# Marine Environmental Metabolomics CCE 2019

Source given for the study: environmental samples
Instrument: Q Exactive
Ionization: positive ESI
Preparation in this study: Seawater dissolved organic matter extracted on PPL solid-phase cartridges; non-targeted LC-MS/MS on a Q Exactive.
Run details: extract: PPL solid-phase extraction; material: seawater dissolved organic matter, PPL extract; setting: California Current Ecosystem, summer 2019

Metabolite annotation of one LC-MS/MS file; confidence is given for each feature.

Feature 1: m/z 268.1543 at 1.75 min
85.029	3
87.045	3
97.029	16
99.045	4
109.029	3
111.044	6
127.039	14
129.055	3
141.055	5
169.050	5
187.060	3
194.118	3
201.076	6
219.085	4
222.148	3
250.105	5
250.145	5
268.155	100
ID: The ion is C14H22NO4+.

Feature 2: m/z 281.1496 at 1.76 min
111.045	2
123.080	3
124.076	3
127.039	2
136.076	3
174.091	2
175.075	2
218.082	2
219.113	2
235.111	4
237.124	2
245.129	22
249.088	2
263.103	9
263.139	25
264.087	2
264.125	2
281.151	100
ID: The ion is C14H21N2O4+.
Structure candidates for C14H20N2O4 [M+H]+, most likely first: NCCCC(NC(Cc1ccccc1)C(=O)O)C(=O)O, p=15%; 2,5-bis(propylamino)terephthalic acid, CCCNc1cc(C(=O)O)c(NCCC)cc1C(=O)O, p=9%; something else, p=76%

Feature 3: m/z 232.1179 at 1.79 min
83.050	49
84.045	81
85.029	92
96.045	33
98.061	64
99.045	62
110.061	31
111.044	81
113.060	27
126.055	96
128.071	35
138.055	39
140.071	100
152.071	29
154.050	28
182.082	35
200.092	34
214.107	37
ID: The ion is C10H18NO5+.

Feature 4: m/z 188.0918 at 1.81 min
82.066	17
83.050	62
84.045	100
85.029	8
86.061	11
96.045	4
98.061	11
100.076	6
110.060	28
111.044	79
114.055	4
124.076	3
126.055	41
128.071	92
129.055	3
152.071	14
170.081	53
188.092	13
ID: The ion is C8H14NO4+. Class: Organooxygen compounds. May be an in-source fragment.

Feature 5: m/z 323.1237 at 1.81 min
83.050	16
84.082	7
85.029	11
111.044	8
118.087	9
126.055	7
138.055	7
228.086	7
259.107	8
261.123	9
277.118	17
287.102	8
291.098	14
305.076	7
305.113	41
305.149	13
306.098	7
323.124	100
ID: The ion is C15H19N2O6+.

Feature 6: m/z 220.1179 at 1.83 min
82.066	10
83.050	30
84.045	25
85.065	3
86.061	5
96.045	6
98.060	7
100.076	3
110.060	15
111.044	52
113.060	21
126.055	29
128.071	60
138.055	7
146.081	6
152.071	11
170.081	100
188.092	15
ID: C9H18NO5+; most likely C9H17NO5 as [M+H]+. No structure assigned. Class: Organooxygen compounds.

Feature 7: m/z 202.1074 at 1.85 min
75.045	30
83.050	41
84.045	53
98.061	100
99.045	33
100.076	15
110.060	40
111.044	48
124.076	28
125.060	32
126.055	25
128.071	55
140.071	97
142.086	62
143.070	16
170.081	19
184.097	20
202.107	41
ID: The ion is C9H16NO4+. May be an in-source fragment.

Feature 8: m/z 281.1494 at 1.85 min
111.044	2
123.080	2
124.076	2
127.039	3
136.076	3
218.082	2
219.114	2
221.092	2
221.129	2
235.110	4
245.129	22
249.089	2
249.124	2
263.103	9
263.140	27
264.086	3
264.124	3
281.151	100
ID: The ion is C14H21N2O4+.

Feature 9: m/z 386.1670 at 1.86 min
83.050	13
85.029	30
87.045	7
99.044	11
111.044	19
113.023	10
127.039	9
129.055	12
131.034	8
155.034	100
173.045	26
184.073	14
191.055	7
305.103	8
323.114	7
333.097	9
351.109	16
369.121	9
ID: C14H28NO11+; most likely C14H24O11 as [M+NH4]+. No structure assigned. Class: Organooxygen compounds.

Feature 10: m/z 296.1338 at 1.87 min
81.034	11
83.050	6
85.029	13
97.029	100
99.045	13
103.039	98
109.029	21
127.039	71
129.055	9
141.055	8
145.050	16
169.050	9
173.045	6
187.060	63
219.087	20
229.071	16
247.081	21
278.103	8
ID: C11H22NO8+; most likely C11H18O8 as [M+NH4]+. No structure assigned.

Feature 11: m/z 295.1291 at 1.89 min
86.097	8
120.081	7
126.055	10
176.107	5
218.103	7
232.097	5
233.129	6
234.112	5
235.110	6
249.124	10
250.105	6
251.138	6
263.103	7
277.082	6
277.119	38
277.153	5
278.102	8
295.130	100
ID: The ion is C14H19N2O5+.

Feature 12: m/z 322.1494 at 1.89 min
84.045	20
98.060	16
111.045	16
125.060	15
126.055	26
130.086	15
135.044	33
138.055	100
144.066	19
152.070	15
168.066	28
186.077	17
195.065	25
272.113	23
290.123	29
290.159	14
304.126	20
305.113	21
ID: C13H24NO8+; most likely C13H23NO8 as [M+H]+. No structure assigned. Class: Organooxygen compounds.

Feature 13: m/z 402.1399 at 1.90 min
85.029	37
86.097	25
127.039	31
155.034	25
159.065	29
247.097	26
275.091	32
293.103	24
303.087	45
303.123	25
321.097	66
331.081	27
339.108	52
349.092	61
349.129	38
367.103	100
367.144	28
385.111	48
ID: The ion is C17H24NO10+.

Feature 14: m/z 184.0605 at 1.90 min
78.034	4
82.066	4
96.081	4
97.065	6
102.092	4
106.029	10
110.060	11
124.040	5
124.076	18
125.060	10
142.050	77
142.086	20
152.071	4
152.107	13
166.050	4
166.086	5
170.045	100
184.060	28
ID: C8H10NO4+; most likely C8H9NO4 as [M+H]+. No structure assigned. Class: Pyridines and derivatives.
Structure candidates for C8H9NO4 [M+H]+, most likely first: methyl 5-(dihydroxymethyl)pyridine-2-carboxylate, COC(=O)c1ccc(C(O)O)cn1, p=16%; something else, p=84%

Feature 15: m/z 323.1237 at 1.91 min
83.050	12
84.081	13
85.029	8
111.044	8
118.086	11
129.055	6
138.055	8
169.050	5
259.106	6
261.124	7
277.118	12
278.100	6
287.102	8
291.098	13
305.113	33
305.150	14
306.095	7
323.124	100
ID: The ion is C15H19N2O6+.

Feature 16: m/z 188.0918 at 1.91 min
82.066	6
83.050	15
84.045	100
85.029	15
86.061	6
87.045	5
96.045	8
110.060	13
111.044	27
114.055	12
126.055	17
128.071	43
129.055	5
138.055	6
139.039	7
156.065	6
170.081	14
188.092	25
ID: The ion is C8H14NO4+.

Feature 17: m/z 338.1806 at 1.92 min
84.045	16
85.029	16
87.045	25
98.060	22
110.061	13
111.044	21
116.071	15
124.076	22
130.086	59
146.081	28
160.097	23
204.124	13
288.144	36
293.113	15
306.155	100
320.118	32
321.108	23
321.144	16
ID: C14H28NO8+; most likely C14H27NO8 as [M+H]+. No structure assigned. Class: Organooxygen compounds.

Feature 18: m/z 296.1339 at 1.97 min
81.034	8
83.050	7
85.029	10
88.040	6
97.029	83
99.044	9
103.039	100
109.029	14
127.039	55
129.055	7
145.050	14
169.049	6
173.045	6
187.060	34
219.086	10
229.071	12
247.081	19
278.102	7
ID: C11H22NO8+; most likely C11H18O8 as [M+NH4]+. No structure assigned.

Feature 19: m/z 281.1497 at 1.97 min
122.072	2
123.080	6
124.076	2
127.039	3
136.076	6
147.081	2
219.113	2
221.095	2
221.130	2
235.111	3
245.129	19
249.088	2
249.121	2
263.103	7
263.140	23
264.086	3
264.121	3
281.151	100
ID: The ion is C14H21N2O4+.

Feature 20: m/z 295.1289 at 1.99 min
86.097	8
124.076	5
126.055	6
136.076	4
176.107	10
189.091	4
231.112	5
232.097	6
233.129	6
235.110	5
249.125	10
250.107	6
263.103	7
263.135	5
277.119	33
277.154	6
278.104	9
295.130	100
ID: The ion is C14H19N2O5+.
